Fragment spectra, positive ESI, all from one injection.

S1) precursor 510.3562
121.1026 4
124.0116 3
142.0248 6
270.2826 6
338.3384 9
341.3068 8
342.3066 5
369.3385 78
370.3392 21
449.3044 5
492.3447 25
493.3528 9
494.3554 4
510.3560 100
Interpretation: Fragments are those of a lysophosphatidylethanolamine. Mass fits LPE 20:0, C25H52NO7P, as [M+H]+. Retention 9.8 min.
Fragment ions: m/z 121.1026 C9H13+; m/z 341.3068 C21H41O3+; m/z 369.3385 C23H45O3+; m/z 449.3044 C23H46O6P+ loss of C2H7NO; m/z 510.3560 C25H53NO7P+ precursor

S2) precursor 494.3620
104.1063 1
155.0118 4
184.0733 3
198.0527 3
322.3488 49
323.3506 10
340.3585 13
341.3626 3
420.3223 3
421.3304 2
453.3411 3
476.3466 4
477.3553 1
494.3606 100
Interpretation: Lipid LPE O-20:1 (C25H52NO6P, [M+H]+); chains and positions are not fixed. Retention 10.0 min.
Fragment ions: m/z 155.0118 C3H8O5P+; m/z 184.0733 C5H15NO4P+; m/z 198.0527 C5H13NO5P+; m/z 322.3488 C22H44N+; m/z 340.3585 C22H46NO+; m/z 494.3606 C25H53NO6P+ precursor

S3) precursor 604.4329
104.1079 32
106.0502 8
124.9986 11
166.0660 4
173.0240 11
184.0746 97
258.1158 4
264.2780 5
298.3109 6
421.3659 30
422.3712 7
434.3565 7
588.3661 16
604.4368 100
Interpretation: Lipid: LPC 24:2 (C32H62NO7P, [M+H]+). Double-bond position and branching are not determined. Retention 10.3 min.
Fragment ions: m/z 104.1079 C5H14NO+; m/z 106.0502 C3H8NO3+; m/z 166.0660 C12H8N+; m/z 184.0746 C5H15NO4P+; m/z 298.3109 C19H40NO+; m/z 604.4368 C32H63NO7P+ precursor

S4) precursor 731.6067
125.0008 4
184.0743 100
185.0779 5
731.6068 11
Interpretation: The ion is C41H84N2O6P+. Class: Sphingolipids. Retention 10.3 min.
Fragment ions: m/z 184.0743 C5H15NO4P+; m/z 731.6068 C41H84N2O6P+ precursor

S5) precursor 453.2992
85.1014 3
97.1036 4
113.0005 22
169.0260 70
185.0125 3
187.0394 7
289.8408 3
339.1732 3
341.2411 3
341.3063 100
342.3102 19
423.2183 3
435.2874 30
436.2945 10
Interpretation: Likely formula C22H45O7P ([M+H]+, ion C22H46O7P+). Class: Glycerophospholipids. Retention 10.4 min.
Candidates for C22H45O7P [M+H]+, with the chance of each: CCCCCCCCCCCCCCCCCC(=O)OCC(O)COP(=O)(O)OC 0.53; CCCCCCCCCCCCCCCCCC(=O)OC(CO)COP(=O)(O)OC (in silico) 0.03; none of these 0.44
Fragment ions: m/z 113.0005 CH6O4P+; m/z 169.0260 C4H10O5P+; m/z 341.3063 C21H41O3+; m/z 435.2874 C22H44O6P+ loss of H2O

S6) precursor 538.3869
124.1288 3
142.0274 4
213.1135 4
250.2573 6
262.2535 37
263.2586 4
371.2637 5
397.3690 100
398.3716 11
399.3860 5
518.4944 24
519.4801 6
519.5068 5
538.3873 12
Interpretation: [M+H]+ of LPE 22:0, C27H56NO7P (rule-based lipid annotation). Branching and the place of the chain on the backbone are not determined. Retention 10.5 min.
Fragment ions: m/z 262.2535 C18H32N+; m/z 397.3690 C25H49O3+; m/z 399.3860 C25H51O3+; m/z 538.3873 C27H57NO7P+ precursor

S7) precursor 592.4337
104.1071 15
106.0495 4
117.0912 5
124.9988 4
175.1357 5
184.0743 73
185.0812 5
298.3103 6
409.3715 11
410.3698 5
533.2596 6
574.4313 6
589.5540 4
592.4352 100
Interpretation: Lipid: LPC 23:1 (C31H62NO7P, [M+H]+). Double-bond position and branching are not determined. Retention 10.5 min.
Fragment ions: m/z 104.1071 C5H14NO+; m/z 106.0495 C3H8NO3+; m/z 117.0912 C6H13O2+; m/z 184.0743 C5H15NO4P+; m/z 185.0812 C9H13O4+; m/z 409.3715 C29H47N+•; m/z 592.4352 C31H63NO7P+ precursor

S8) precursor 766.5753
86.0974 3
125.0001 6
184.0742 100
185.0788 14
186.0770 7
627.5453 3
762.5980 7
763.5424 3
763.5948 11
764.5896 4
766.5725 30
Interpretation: Level 3: PC O-36:5 | C44H80NO7P | [M+H]+. Retention 10.5 min.
Fragment ions: m/z 125.0001 C2H6O4P+; m/z 184.0742 C5H15NO4P+; m/z 766.5725 C44H81NO7P+ precursor

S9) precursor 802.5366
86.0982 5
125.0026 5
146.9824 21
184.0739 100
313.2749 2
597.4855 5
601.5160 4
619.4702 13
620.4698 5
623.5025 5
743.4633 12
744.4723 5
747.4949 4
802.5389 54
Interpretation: The ion is C44H78NNaO8P+. Class: Glycerophospholipids. Retention 10.7 min.
Fragment ions: m/z 146.9824 C2H5NaO4P+; m/z 743.4633 C41H69NaO8P+ loss of C3H9N; m/z 802.5389 C44H78NNaO8P+ precursor

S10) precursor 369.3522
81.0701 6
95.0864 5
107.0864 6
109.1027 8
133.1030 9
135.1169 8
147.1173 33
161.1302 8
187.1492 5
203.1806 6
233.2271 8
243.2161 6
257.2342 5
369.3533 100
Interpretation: The ion is C27H45+. Retention 10.8 min.
Candidates, with the chance of each: Cholesterol, CC(C)CCCC(C)C1CCC2C3CC=C4CC(O)CCC4(C)C3CCC12C as [M+H-H2O]+ 0.11; CCCCCCC(C)C1CCC2C3CC=C4CC(O)CCC4(C)C3CCC12C as [M+H-H2O]+ 0.06; CC(C)=CCCC(C)C1CCC2C3CC=C4CCCCC4(C)C3CCC12C as [M+H]+ 0.06; none of these 0.77
Fragment ions: m/z 81.0701 C6H9+; m/z 95.0864 C7H11+; m/z 107.0864 C8H11+; m/z 135.1169 C10H15+; m/z 147.1173 C11H15+; m/z 187.1492 C14H19+; m/z 203.1806 C15H23+; m/z 233.2271 C17H29+; m/z 369.3533 C27H45+ precursor

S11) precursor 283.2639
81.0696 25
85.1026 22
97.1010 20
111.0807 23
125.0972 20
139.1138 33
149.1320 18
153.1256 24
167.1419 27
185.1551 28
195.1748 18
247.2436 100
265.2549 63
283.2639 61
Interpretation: The ion is C18H35O2+. Retention 10.9 min.
Fragment ions: m/z 81.0696 C6H9+; m/z 97.1010 C7H13+; m/z 111.0807 C7H11O+; m/z 125.0972 C8H13O+; m/z 185.1551 C11H21O2+ loss of C7H14; m/z 195.1748 C13H23O+ loss of C5H12O; m/z 247.2436 C18H31+ loss of 2 H2O; m/z 265.2549 C18H33O+ loss of H2O; m/z 283.2639 C18H35O2+ precursor

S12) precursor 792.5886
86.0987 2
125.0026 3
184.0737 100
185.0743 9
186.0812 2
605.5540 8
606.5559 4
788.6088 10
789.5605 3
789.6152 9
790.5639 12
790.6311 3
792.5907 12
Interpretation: Lipid: PC O-38:6 (C46H82NO7P, [M+H]+). Only the total of carbons and double bonds is known. Retention 10.9 min.
Fragment ions: m/z 184.0737 C5H15NO4P+; m/z 605.5540 C39H73O4+; m/z 792.5907 C46H83NO7P+ precursor

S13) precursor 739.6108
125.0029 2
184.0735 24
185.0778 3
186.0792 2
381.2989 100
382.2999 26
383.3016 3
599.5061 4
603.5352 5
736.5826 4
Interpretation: The ion is C42H84NaO8+. Retention 10.9 min.
Fragment ions: m/z 184.0735 C9H12O4+•; m/z 381.2989 C21H42NaO4+

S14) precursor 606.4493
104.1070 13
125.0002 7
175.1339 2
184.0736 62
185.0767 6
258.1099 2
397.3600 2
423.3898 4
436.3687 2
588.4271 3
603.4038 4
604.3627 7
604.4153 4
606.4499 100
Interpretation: Lipid: LPC 24:1 (C32H64NO7P, [M+H]+). Retention 11.0 min.
Fragment ions: m/z 104.1070 C5H14NO+; m/z 125.0002 C2H6O4P+; m/z 184.0736 C5H15NO4P+; m/z 606.4499 C32H65NO7P+ precursor

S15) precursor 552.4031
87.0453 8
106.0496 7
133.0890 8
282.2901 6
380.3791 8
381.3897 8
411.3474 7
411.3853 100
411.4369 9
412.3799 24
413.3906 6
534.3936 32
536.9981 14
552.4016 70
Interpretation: LPE 23:0, C28H58NO7P, [M+H]+; lysophosphatidylethanolamine by its class-specific fragments. The spectrum gives chain length, not branching or attachment site. Retention 11.1 min.
Fragment ions: m/z 87.0453 C4H7O2+; m/z 106.0496 C3H8NO3+; m/z 411.3474 C25H47O4+; m/z 411.3853 C26H51O3+; m/z 412.3799 C25H50NO3+; m/z 534.3936 C28H57NO6P+ loss of H2O; m/z 552.4016 C28H59NO7P+ precursor

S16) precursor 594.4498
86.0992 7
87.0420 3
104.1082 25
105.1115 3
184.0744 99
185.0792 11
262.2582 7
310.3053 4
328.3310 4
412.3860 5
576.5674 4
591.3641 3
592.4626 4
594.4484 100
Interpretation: [M+H]+ of LPC 23:0, C31H64NO7P (rule-based lipid annotation). Branching and the place of the chain on the backbone are not determined. Retention 11.4 min.
Fragment ions: m/z 104.1082 C5H14NO+; m/z 184.0744 C5H15NO4P+; m/z 594.4484 C31H65NO7P+ precursor

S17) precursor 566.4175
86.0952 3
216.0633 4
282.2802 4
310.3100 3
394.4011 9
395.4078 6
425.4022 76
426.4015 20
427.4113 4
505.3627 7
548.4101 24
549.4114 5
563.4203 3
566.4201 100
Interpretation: Level 3: LPE 24:0 | C29H60NO7P | [M+H]+. Retention 11.5 min.
Fragment ions: m/z 216.0633 C5H15NO6P+; m/z 282.2802 C18H36NO+; m/z 425.4022 C27H53O3+; m/z 548.4101 C29H59NO6P+ loss of H2O; m/z 566.4201 C29H61NO7P+ precursor

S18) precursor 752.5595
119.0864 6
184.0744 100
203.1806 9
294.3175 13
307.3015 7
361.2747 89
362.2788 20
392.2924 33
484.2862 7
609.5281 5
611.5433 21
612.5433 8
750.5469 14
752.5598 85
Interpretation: The ion is C43H79NO7P+. Class: Glycerophospholipids. Retention 11.7 min.
Fragment ions: m/z 119.0864 C9H11+; m/z 184.0744 C5H15NO4P+; m/z 203.1806 C15H23+; m/z 294.3175 C20H40N+; m/z 307.3015 C21H39O+; m/z 361.2747 C23H37O3+; m/z 392.2924 C24H40O4+•; m/z 484.2862 C25H43NO6P+; m/z 609.5281 C41H69O3+; m/z 611.5433 C41H71O3+; m/z 752.5598 C43H79NO7P+ precursor

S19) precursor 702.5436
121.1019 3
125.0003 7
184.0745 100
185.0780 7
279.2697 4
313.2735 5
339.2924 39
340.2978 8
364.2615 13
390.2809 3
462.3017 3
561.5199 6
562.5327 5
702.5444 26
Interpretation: The ion is C39H77NO7P+. Class: Glycerophospholipids. Retention 11.7 min.
Fragment ions: m/z 125.0003 C2H6O4P+; m/z 184.0745 C5H15NO4P+; m/z 279.2697 C19H35O+; m/z 339.2924 C21H39O3+; m/z 364.2615 C18H39NO4P+; m/z 562.5327 C33H73NO3P+; m/z 702.5444 C39H77NO7P+ precursor

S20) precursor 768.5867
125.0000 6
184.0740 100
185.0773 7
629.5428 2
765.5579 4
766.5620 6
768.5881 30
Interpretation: Lipid PC O-36:4 (C44H82NO7P, [M+H]+); chains and positions are not fixed. Retention 12.0 min.
Fragment ions: m/z 125.0000 C2H6O4P+; m/z 184.0740 C5H15NO4P+; m/z 768.5881 C44H83NO7P+ precursor

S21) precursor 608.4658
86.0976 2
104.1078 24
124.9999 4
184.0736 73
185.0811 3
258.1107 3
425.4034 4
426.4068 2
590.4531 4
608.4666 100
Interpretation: Level 3: LPC 24:0 | C32H66NO7P | [M+H]+. Retention 12.2 min.
Fragment ions: m/z 104.1078 C5H14NO+; m/z 124.9999 C2H6O4P+; m/z 184.0736 C5H15NO4P+; m/z 185.0811 C9H13O4+; m/z 258.1107 C8H21NO6P+; m/z 608.4666 C32H67NO7P+ precursor

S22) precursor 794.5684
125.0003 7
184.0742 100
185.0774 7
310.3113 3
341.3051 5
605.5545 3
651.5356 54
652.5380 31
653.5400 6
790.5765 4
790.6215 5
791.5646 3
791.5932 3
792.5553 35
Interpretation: The ion is C45H81NO8P+. Class: Glycerophospholipids. Retention 12.4 min.
Fragment ions: m/z 125.0003 C2H6O4P+; m/z 184.0742 C5H15NO4P+

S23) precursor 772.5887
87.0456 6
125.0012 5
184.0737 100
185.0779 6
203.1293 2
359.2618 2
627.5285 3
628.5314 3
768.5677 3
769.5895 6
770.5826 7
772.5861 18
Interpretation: The ion is C43H83NO8P+. Class: Glycerophospholipids. Retention 12.6 min.
Fragment ions: m/z 125.0012 C2H6O4P+; m/z 184.0737 C5H15NO4P+; m/z 772.5861 C43H83NO8P+ precursor

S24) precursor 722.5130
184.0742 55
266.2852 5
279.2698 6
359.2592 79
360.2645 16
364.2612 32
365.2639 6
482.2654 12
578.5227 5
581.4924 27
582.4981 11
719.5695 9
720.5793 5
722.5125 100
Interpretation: The ion is C41H73NO7P+. Class: Glycerophospholipids. Retention 13.1 min.
Fragment ions: m/z 184.0742 C5H15NO4P+; m/z 266.2852 C18H36N+; m/z 279.2698 C19H35O+; m/z 359.2592 C23H35O3+; m/z 364.2612 C18H39NO4P+; m/z 722.5125 C41H73NO7P+ precursor

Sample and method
Species: Mus musculus
Acquired on: maXis
Study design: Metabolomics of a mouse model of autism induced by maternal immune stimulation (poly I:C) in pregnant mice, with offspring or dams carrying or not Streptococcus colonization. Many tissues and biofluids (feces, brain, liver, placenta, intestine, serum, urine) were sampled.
Treatment: poly I:C, no Streptococcus
Material: colon
Dataset: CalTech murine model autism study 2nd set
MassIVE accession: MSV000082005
